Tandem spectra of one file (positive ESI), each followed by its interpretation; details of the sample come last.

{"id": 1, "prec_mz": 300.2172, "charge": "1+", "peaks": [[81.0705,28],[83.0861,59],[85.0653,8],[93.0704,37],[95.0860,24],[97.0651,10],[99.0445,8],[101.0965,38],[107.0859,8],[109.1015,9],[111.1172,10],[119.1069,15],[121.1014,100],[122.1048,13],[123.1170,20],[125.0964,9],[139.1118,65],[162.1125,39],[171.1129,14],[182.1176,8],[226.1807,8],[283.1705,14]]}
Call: Composition C16H30NO4+; not identified further. (p = 0.94). RT = 210 s.
Peak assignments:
- m/z 81.0705 C6H9+
- m/z 83.0861 C6H11+
- m/z 85.0653 C5H9O+
- m/z 93.0704 C7H9+
- m/z 95.0860 C7H11+
- m/z 97.0651 C6H9O+
- m/z 99.0445 C5H7O2+
- m/z 101.0965 C6H13O+
- m/z 107.0859 C8H11+
- m/z 109.1015 C8H13+
- m/z 111.1172 C8H15+
- m/z 119.1069 C6H15O2+
- m/z 121.1014 C9H13+
- m/z 123.1170 C9H15+
- m/z 125.0964 C8H13O+
- m/z 139.1118 C9H15O+
- m/z 162.1125 C7H16NO3+
- m/z 182.1176 C10H16NO2+
- m/z 226.1807 C13H24NO2+ (C3H6O2 lost)

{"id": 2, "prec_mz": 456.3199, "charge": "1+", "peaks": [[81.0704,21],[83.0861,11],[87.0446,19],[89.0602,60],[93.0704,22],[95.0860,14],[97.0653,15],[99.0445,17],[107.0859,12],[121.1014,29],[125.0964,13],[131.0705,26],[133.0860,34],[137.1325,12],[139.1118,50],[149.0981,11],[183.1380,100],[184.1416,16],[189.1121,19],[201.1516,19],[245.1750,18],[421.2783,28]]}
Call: C21H46NO9+; most likely C21H42O9 as [M+NH4]+. No structure assigned. (p = 0.94). RT = 212 s.
Chance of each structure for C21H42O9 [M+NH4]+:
- O=C(CCCCCCCCO)OCCOCCOCCOCCOCCOCCO (in silico) (7%)
- O=C(O)CCCCCCCCOCCOCCOCCOCCOCCOCCO (in silico) (3%)
- something else (90%)
Peak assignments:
- m/z 81.0704 C6H9+
- m/z 83.0861 C6H11+
- m/z 87.0446 C4H7O2+
- m/z 89.0602 C4H9O2+
- m/z 93.0704 C7H9+
- m/z 95.0860 C7H11+
- m/z 97.0653 C6H9O+
- m/z 99.0445 C5H7O2+
- m/z 107.0859 C8H11+
- m/z 121.1014 C9H13+
- m/z 125.0964 C8H13O+
- m/z 131.0705 C6H11O3+
- m/z 137.1325 C10H17+
- m/z 139.1118 C9H15O+
- m/z 183.1380 C11H19O2+
- m/z 189.1121 C9H17O4+
- m/z 201.1516 C14H19N+•
- m/z 245.1750 C13H25O4+
- m/z 421.2783 C21H41O8+ (H2O + NH3 lost)

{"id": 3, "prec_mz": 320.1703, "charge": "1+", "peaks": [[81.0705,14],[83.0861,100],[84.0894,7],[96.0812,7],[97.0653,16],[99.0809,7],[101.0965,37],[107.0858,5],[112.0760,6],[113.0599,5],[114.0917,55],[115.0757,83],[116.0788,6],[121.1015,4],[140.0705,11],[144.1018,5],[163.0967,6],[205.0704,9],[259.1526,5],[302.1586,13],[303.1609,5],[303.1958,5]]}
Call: C14H26NO7+; most likely C14H25NO7 as [M+H]+. No structure assigned. (p = 0.82). RT = 216 s.
Peak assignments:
- m/z 81.0705 C6H9+
- m/z 83.0861 C6H11+
- m/z 96.0812 C6H10N+
- m/z 97.0653 C6H9O+
- m/z 99.0809 C6H11O+
- m/z 101.0965 C6H13O+
- m/z 107.0858 C8H11+
- m/z 112.0760 C6H10NO+
- m/z 113.0599 C6H9O2+
- m/z 114.0917 C6H12NO+
- m/z 115.0757 C6H11O2+
- m/z 121.1015 C9H13+
- m/z 140.0705 C7H10NO2+
- m/z 144.1018 C7H14NO2+
- m/z 163.0967 C7H15O4+
- m/z 205.0704 C8H13O6+
- m/z 302.1586 C14H24NO6+ (H2O lost)

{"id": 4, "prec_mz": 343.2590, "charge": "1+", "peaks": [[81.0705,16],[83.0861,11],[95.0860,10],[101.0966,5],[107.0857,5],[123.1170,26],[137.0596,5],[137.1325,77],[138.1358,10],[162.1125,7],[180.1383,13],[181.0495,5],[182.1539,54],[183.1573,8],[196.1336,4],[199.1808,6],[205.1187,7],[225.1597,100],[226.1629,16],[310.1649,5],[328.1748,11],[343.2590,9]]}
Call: Composition C18H35N2O4+; not identified further. Another ion of the same compound would help confirm this. (p = 0.92). RT = 217 s.
Peak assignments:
- m/z 81.0705 C6H9+
- m/z 83.0861 C6H11+
- m/z 95.0860 C7H11+
- m/z 101.0966 C6H13O+
- m/z 107.0857 C8H11+
- m/z 123.1170 C9H15+
- m/z 137.0596 C8H9O2+
- m/z 137.1325 C10H17+
- m/z 162.1125 C7H16NO3+
- m/z 180.1383 C11H18NO+
- m/z 181.0495 C9H9O4+
- m/z 182.1539 C11H20NO+
- m/z 196.1336 C11H18NO2+
- m/z 199.1808 C11H23N2O+
- m/z 205.1187 C8H17N2O4+
- m/z 225.1597 C12H21N2O2+
- m/z 343.2590 C18H35N2O4+ precursor

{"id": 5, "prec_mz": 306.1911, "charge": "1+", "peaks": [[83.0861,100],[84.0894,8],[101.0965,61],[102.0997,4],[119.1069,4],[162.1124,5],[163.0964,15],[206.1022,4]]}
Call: Composition C14H28NO6+; not identified further. (p = 0.94). RT = 217 s.
Peak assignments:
- m/z 83.0861 C6H11+
- m/z 101.0965 C6H13O+
- m/z 119.1069 C6H15O2+
- m/z 162.1124 C7H16NO3+
- m/z 163.0964 C7H15O4+
- m/z 206.1022 C8H16NO5+

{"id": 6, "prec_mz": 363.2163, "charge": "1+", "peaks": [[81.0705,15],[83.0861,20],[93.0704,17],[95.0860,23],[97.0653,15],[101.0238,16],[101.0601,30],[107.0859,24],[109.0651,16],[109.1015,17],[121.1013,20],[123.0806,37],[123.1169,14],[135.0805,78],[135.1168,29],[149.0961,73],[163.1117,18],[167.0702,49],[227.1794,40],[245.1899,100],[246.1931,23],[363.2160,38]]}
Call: C21H31O5+; most likely C21H30O5 as [M+H]+. No structure assigned. (p = 0.97). RT = 218 s.
Chance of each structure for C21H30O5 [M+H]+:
- CC1(COC(=O)CCC(=O)O)CCCC2(C)C3CCC(=O)C=C3CCC12 (9%)
- C=CC1CCC23CCC(=O)C2C(C(C)CC3)C(OC(=O)COC(C)=O)C1 (6%)
- something else (85%)
Peak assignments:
- m/z 81.0705 C6H9+
- m/z 83.0861 C6H11+
- m/z 93.0704 C7H9+
- m/z 95.0860 C7H11+
- m/z 97.0653 C6H9O+
- m/z 101.0238 C4H5O3+
- m/z 101.0601 C5H9O2+
- m/z 107.0859 C8H11+
- m/z 109.0651 C7H9O+
- m/z 109.1015 C8H13+
- m/z 121.1013 C9H13+
- m/z 123.0806 C8H11O+
- m/z 123.1169 C9H15+
- m/z 135.0805 C9H11O+
- m/z 135.1168 C10H15+
- m/z 149.0961 C10H13O+
- m/z 163.1117 C11H15O+
- m/z 167.0702 C9H11O3+
- m/z 227.1794 C17H23+
- m/z 245.1899 C17H25O+
- m/z 363.2160 C21H31O5+ precursor

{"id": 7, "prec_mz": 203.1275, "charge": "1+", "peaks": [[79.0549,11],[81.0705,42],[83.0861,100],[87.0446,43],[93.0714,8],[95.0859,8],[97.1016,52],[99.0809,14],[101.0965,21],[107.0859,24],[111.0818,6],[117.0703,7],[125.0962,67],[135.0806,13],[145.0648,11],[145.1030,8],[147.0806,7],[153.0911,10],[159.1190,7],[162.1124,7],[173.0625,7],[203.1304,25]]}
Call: C10H19O4+; most likely C10H18O4 as [M+H]+. No structure assigned. (p = 0.97). RT = 219 s.
Chance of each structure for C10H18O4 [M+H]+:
- COC(=O)CCCCCCCC(=O)O (26%)
- Sebacic acid, O=C(O)CCCCCCCCC(=O)O (6%)
- something else (68%)
Peak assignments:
- m/z 79.0549 C6H7+
- m/z 81.0705 C6H9+
- m/z 83.0861 C6H11+
- m/z 87.0446 C4H7O2+
- m/z 95.0859 C7H11+
- m/z 97.1016 C7H13+
- m/z 99.0809 C6H11O+
- m/z 101.0965 C6H13O+
- m/z 107.0859 C8H11+ (C2H8O4 lost)
- m/z 117.0703 C9H9+ (CH10O4 lost)
- m/z 125.0962 C8H13O+ (C2H6O3 lost)
- m/z 135.0806 C9H11O+ (CH8O3 lost)
- m/z 153.0911 C9H13O2+ (CH6O2 lost)
- m/z 203.1304 C10H19O4+ precursor

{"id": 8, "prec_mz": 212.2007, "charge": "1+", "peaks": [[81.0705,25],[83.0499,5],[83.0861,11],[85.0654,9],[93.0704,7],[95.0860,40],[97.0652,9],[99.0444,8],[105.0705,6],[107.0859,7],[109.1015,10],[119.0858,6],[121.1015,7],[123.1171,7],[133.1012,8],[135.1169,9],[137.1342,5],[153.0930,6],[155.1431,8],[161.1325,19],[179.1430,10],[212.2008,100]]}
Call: Composition C13H26NO+; not identified further. (p = 0.97). RT = 220 s.
Peak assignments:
- m/z 81.0705 C6H9+
- m/z 83.0499 C5H7O+
- m/z 83.0861 C6H11+
- m/z 85.0654 C5H9O+
- m/z 93.0704 C7H9+
- m/z 95.0860 C7H11+
- m/z 97.0652 C6H9O+
- m/z 105.0705 C8H9+
- m/z 107.0859 C8H11+
- m/z 109.1015 C8H13+
- m/z 123.1171 C9H15+ (C4H11NO lost)
- m/z 135.1169 C10H15+ (C3H11NO lost)
- m/z 155.1431 C10H19O+ (C3H7N lost)
- m/z 212.2008 C13H26NO+ precursor

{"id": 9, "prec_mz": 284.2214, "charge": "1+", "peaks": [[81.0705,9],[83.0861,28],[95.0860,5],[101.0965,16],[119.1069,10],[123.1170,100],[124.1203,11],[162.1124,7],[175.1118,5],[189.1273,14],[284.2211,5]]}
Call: Composition C16H30NO3+; not identified further. (p = 0.98). RT = 221 s.
Peak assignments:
- m/z 81.0705 C6H9+
- m/z 83.0861 C6H11+
- m/z 95.0860 C7H11+
- m/z 101.0965 C6H13O+
- m/z 119.1069 C6H15O2+
- m/z 123.1170 C9H15+
- m/z 162.1124 C7H16NO3+
- m/z 189.1273 C13H17O+ (C3H13NO2 lost)
- m/z 284.2211 C16H30NO3+ precursor

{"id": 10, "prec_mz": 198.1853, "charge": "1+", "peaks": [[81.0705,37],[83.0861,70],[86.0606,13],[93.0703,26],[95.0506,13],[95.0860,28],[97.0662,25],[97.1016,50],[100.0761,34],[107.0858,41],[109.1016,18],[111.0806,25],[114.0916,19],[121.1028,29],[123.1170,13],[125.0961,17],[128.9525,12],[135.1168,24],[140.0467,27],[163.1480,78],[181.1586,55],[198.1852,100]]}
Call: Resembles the [M+H-H2O]+ spectrum of 3-hydroxylauric acid (CCCCCCCCCC(O)CC(=O)O, m/z 199.1693); the precursor differs by +HN -O. That gives C12H24NO+. Probably O replaced by NH (such as acid to amide); the site is not known. The formula is firmer than the structure. RT = 226 s.
Peak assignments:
- m/z 81.0705 C6H9+
- m/z 83.0861 C6H11+
- m/z 86.0606 C4H8NO+
- m/z 93.0703 C7H9+
- m/z 95.0860 C7H11+
- m/z 97.1016 C7H13+
- m/z 100.0761 C5H10NO+ (C7H14 lost)
- m/z 107.0858 C8H11+ (C4H13NO lost)
- m/z 109.1016 C8H13+ (C4H11NO lost)
- m/z 111.0806 C7H11O+ (C5H13N lost)
- m/z 114.0916 C6H12NO+ (C6H12 lost)
- m/z 123.1170 C9H15+ (C3H9NO lost)
- m/z 125.0961 C8H13O+ (C4H11N lost)
- m/z 135.1168 C10H15+ (C2H9NO lost)
- m/z 163.1480 C12H19+ (H2O + NH3 lost)
- m/z 181.1586 C12H21O+ (NH3 lost)
- m/z 198.1852 C12H24NO+ precursor

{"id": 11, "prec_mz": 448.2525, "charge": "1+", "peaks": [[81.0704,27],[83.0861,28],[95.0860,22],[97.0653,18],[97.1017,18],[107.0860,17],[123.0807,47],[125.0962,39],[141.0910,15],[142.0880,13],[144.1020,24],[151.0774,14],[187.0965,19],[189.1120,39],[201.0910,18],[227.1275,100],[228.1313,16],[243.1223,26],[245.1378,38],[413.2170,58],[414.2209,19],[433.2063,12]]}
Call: Composition C21H38NO9+; not identified further. (p = 0.96). RT = 228 s.
Peak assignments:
- m/z 81.0704 C6H9+
- m/z 83.0861 C6H11+
- m/z 95.0860 C7H11+
- m/z 97.0653 C6H9O+
- m/z 97.1017 C7H13+
- m/z 107.0860 C8H11+
- m/z 123.0807 C8H11O+
- m/z 125.0962 C8H13O+
- m/z 141.0910 C8H13O2+
- m/z 187.0965 C9H15O4+
- m/z 189.1120 C9H17O4+
- m/z 201.0910 C13H13O2+
- m/z 227.1275 C12H19O4+
- m/z 243.1223 C12H19O5+
- m/z 245.1378 C12H21O5+
- m/z 413.2170 C21H33O8+ (H2O + NH3 lost)

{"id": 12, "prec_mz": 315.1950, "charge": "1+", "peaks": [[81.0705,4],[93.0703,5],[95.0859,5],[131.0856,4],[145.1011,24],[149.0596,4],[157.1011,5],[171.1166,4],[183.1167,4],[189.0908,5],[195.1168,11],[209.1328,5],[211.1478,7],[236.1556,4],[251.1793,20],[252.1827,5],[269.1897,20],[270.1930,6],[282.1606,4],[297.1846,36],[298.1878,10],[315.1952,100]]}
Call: Composition C20H27O3+; not identified further. (p = 1.00). RT = 229 s.
Peak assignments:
- m/z 81.0705 C6H9+
- m/z 93.0703 C7H9+
- m/z 95.0859 C7H11+
- m/z 131.0856 C10H11+
- m/z 145.1011 C11H13+
- m/z 149.0596 C9H9O2+
- m/z 157.1011 C12H13+
- m/z 171.1166 C13H15+
- m/z 183.1167 C14H15+
- m/z 189.0908 C12H13O2+
- m/z 195.1168 C15H15+
- m/z 209.1328 C16H17+
- m/z 211.1478 C16H19+
- m/z 251.1793 C19H23+ (CH2O2 + H2O lost)
- m/z 269.1897 C19H25O+ (CH2O2 lost)
- m/z 282.1606 C19H22O2+•
- m/z 297.1846 C20H25O2+ (H2O lost)
- m/z 315.1952 C20H27O3+ precursor

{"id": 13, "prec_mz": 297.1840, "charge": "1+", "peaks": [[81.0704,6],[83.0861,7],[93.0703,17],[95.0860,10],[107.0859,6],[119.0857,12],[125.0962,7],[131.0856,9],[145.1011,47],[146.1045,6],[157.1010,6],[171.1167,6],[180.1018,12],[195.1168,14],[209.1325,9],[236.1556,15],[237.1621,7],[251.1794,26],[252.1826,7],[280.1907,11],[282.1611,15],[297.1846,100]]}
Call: Composition C20H25O2+; not identified further. (p = 1.00). RT = 229 s.
Peak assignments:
- m/z 81.0704 C6H9+
- m/z 83.0861 C6H11+
- m/z 93.0703 C7H9+
- m/z 95.0860 C7H11+
- m/z 107.0859 C8H11+
- m/z 119.0857 C9H11+
- m/z 125.0962 C8H13O+
- m/z 131.0856 C10H11+
- m/z 145.1011 C11H13+
- m/z 157.1010 C12H13+
- m/z 171.1167 C13H15+
- m/z 195.1168 C15H15+
- m/z 209.1325 C16H17+ (C4H8O2 lost)
- m/z 236.1556 C18H20+•
- m/z 251.1794 C19H23+ (CH2O2 lost)
- m/z 282.1611 C19H22O2+•
- m/z 297.1846 C20H25O2+ precursor

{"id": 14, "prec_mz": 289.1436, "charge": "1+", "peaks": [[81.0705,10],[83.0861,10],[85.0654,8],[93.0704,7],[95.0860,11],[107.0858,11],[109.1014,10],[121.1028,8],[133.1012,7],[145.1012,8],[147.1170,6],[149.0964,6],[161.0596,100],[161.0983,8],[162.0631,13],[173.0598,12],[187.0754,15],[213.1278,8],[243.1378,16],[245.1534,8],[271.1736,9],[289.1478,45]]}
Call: Composition C17H21O4+; not identified further. (p = 1.00). RT = 231 s.
Peak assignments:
- m/z 81.0705 C6H9+
- m/z 83.0861 C6H11+
- m/z 85.0654 C5H9O+
- m/z 93.0704 C7H9+
- m/z 95.0860 C7H11+
- m/z 107.0858 C8H11+
- m/z 109.1014 C8H13+
- m/z 145.1012 C11H13+
- m/z 147.1170 C11H15+
- m/z 149.0964 C10H13O+
- m/z 161.0596 C10H9O2+
- m/z 173.0598 C11H9O2+
- m/z 187.0754 C12H11O2+
- m/z 213.1278 C15H17O+ (C2H4O3 lost)
- m/z 243.1378 C16H19O2+ (CH2O2 lost)
- m/z 245.1534 C16H21O2+ (CO2 lost)

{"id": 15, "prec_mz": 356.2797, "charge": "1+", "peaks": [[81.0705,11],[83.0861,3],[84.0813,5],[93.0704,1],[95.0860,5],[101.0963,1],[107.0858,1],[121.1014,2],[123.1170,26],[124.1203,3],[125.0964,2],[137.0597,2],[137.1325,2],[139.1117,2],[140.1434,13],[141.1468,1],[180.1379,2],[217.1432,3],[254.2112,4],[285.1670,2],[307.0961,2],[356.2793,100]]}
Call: C20H38NO4+; most likely C20H37NO4 as [M+H]+. No structure assigned. (p = 0.94). RT = 234 s.
Chance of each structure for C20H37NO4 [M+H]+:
- COC(=O)CCCCCCCCC(=O)OC1CC(C)(C)NC(C)(C)C1 (in silico) (20%)
- something else (80%)
Peak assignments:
- m/z 81.0705 C6H9+
- m/z 83.0861 C6H11+
- m/z 84.0813 C5H10N+
- m/z 93.0704 C7H9+
- m/z 95.0860 C7H11+
- m/z 101.0963 C6H13O+
- m/z 107.0858 C8H11+
- m/z 121.1014 C9H13+
- m/z 123.1170 C9H15+
- m/z 125.0964 C8H13O+
- m/z 137.0597 C8H9O2+
- m/z 137.1325 C10H17+
- m/z 139.1117 C9H15O+
- m/z 140.1434 C9H18N+
- m/z 180.1379 C11H18NO+
- m/z 217.1432 C11H21O4+
- m/z 254.2112 C15H28NO2+
- m/z 356.2793 C20H38NO4+ precursor

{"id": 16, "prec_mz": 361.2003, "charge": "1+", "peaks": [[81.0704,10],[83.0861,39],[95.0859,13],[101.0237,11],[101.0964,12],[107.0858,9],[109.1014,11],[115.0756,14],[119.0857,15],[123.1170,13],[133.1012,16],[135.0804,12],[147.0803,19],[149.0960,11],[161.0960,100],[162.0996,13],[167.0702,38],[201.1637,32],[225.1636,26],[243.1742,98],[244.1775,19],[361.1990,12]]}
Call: Composition C21H29O5+; not identified further. (p = 1.00). RT = 237 s.
Peak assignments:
- m/z 81.0704 C6H9+
- m/z 83.0861 C6H11+
- m/z 95.0859 C7H11+
- m/z 101.0237 C4H5O3+
- m/z 101.0964 C6H13O+
- m/z 107.0858 C8H11+
- m/z 109.1014 C8H13+
- m/z 115.0756 C6H11O2+
- m/z 119.0857 C9H11+
- m/z 123.1170 C9H15+
- m/z 135.0804 C9H11O+
- m/z 147.0803 C10H11O+
- m/z 149.0960 C10H13O+
- m/z 161.0960 C11H13O+
- m/z 167.0702 C9H11O3+
- m/z 201.1637 C15H21+
- m/z 225.1636 C17H21+
- m/z 243.1742 C17H23O+
- m/z 361.1990 C21H29O5+ precursor

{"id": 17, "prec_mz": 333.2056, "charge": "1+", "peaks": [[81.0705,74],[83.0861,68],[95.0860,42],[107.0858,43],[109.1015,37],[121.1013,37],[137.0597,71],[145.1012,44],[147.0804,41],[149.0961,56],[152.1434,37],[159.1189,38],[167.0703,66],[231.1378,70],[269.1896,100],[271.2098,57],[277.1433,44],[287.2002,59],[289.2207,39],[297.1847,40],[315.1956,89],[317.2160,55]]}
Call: Unknown. RT = 237 s

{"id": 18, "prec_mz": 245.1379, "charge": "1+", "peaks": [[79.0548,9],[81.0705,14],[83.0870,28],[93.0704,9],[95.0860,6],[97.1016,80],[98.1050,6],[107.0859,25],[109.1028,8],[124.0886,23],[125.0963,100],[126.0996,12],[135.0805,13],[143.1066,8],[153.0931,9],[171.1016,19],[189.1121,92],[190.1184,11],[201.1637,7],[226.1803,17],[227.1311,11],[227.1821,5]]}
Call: No annotation. RT = 239 s

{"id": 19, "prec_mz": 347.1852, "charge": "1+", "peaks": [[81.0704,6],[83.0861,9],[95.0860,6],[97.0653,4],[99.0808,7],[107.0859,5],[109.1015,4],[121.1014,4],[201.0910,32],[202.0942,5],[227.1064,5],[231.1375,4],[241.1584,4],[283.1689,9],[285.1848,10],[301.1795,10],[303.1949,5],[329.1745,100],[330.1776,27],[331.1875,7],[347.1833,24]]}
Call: Composition C20H27O5+; not identified further. (p = 1.00). RT = 239 s.
Peak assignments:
- m/z 81.0704 C6H9+
- m/z 83.0861 C6H11+
- m/z 95.0860 C7H11+
- m/z 97.0653 C6H9O+
- m/z 99.0808 C6H11O+
- m/z 107.0859 C8H11+
- m/z 109.1015 C8H13+
- m/z 121.1014 C9H13+
- m/z 201.0910 C13H13O2+
- m/z 227.1064 C15H15O2+
- m/z 231.1375 C15H19O2+
- m/z 241.1584 C17H21O+
- m/z 283.1689 C19H23O2+ (CH2O2 + H2O lost)
- m/z 285.1848 C19H25O2+ (CH2O3 lost)
- m/z 301.1795 C19H25O3+ (CH2O2 lost)
- m/z 303.1949 C19H27O3+ (CO2 lost)
- m/z 329.1745 C20H25O4+ (H2O lost)
- m/z 347.1833 C20H27O5+ precursor

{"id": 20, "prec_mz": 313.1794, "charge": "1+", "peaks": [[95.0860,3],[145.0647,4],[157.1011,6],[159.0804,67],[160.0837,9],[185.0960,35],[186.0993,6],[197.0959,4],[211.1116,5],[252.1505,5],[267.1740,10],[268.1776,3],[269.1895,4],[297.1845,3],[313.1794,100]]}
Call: Composition C20H25O3+; not identified further. (p = 1.00). RT = 243 s.
Peak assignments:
- m/z 95.0860 C7H11+
- m/z 145.0647 C10H9O+
- m/z 157.1011 C12H13+
- m/z 159.0804 C11H11O+
- m/z 185.0960 C13H13O+
- m/z 197.0959 C14H13O+
- m/z 211.1116 C15H15O+
- m/z 267.1740 C19H23O+ (CH2O2 lost)
- m/z 269.1895 C19H25O+ (CO2 lost)
- m/z 313.1794 C20H25O3+ precursor

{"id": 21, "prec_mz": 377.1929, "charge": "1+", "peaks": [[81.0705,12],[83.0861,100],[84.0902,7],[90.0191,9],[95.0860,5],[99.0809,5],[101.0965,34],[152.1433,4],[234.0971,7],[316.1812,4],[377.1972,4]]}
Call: Composition C19H30NaO6+; not identified further. Another ion of the same compound would help confirm this. (p = 0.91). RT = 243 s.
Peak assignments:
- m/z 81.0705 C6H9+
- m/z 83.0861 C6H11+
- m/z 95.0860 C7H11+
- m/z 99.0809 C6H11O+
- m/z 101.0965 C6H13O+
- m/z 377.1972 C19H30NaO6+ precursor

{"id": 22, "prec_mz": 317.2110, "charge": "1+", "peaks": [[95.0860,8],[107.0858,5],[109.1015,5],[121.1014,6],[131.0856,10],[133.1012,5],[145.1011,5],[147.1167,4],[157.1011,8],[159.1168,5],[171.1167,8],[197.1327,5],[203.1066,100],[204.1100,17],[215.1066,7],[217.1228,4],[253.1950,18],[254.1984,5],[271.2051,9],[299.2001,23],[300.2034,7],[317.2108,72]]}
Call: Composition C20H29O3+; not identified further. (p = 1.00). RT = 244 s.
Peak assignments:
- m/z 95.0860 C7H11+
- m/z 107.0858 C8H11+
- m/z 109.1015 C8H13+
- m/z 121.1014 C9H13+
- m/z 131.0856 C10H11+
- m/z 145.1011 C11H13+
- m/z 147.1167 C11H15+
- m/z 157.1011 C12H13+
- m/z 159.1168 C12H15+
- m/z 171.1167 C13H15+
- m/z 197.1327 C15H17+
- m/z 203.1066 C13H15O2+
- m/z 215.1066 C14H15O2+
- m/z 217.1228 C14H17O2+
- m/z 253.1950 C19H25+ (CH2O2 + H2O lost)
- m/z 271.2051 C19H27O+ (CH2O2 lost)
- m/z 299.2001 C20H27O2+ (H2O lost)
- m/z 317.2108 C20H29O3+ precursor

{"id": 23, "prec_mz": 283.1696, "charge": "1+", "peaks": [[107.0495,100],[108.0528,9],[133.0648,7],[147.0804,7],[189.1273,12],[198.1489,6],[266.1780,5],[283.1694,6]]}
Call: Composition C19H23O2+; not identified further. (p = 1.00). RT = 244 s.
Chance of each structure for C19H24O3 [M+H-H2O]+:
- Centrolobol, Oc1ccc(CCCCC(O)CCc2ccc(O)cc2)cc1 (10%)
- something else (90%)
Peak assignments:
- m/z 107.0495 C7H7O+
- m/z 133.0648 C9H9O+
- m/z 147.0804 C10H11O+
- m/z 189.1273 C13H17O+ (C6H6O lost)
- m/z 283.1694 C19H23O2+ precursor

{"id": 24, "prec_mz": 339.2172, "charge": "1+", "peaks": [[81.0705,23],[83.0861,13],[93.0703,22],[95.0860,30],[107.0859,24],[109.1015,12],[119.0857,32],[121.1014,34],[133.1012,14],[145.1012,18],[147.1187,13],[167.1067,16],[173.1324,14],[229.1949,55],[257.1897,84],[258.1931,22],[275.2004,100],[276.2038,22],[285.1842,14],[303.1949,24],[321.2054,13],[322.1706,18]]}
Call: C19H31O5+; most likely C19H30O5 as [M+H]+. No structure assigned. (p = 0.97). RT = 246 s.
Peak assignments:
- m/z 81.0705 C6H9+
- m/z 83.0861 C6H11+
- m/z 93.0703 C7H9+
- m/z 95.0860 C7H11+
- m/z 107.0859 C8H11+
- m/z 109.1015 C8H13+
- m/z 119.0857 C9H11+
- m/z 121.1014 C9H13+
- m/z 145.1012 C11H13+
- m/z 167.1067 C10H15O2+
- m/z 173.1324 C13H17+
- m/z 229.1949 C17H25+
- m/z 257.1897 C18H25O+ (CH6O4 lost)
- m/z 275.2004 C18H27O2+ (CH2O2 + H2O lost)
- m/z 285.1842 C19H25O2+ (3 H2O lost)
- m/z 303.1949 C19H27O3+ (2 H2O lost)
- m/z 321.2054 C19H29O4+ (H2O lost)

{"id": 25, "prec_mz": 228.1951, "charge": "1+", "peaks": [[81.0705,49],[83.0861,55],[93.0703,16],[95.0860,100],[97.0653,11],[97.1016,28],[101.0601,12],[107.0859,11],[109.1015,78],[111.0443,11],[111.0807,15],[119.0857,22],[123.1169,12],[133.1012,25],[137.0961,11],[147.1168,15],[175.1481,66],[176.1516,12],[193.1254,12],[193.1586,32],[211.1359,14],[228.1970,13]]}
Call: Composition C13H26NO2+; not identified further. (p = 1.00). RT = 247 s.
Peak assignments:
- m/z 81.0705 C6H9+
- m/z 83.0861 C6H11+
- m/z 93.0703 C7H9+
- m/z 95.0860 C7H11+
- m/z 97.0653 C6H9O+
- m/z 97.1016 C7H13+
- m/z 101.0601 C5H9O2+
- m/z 107.0859 C8H11+
- m/z 109.1015 C8H13+
- m/z 111.0443 C6H7O2+
- m/z 111.0807 C7H11O+
- m/z 119.0857 C9H11+
- m/z 123.1169 C9H15+
- m/z 147.1168 C11H15+ (C2H11NO2 lost)
- m/z 175.1481 C13H19+ (2 H2O + NH3 lost)
- m/z 193.1586 C13H21O+ (H2O + NH3 lost)
- m/z 228.1970 C13H26NO2+ precursor

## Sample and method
Source given for the study: environmental samples
Instrument: Q Exactive
Study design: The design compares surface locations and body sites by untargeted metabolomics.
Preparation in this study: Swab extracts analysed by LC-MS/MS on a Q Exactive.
Sample: material: car surface swab; area: back
Project: MS Human habitat Group 3
Keywords: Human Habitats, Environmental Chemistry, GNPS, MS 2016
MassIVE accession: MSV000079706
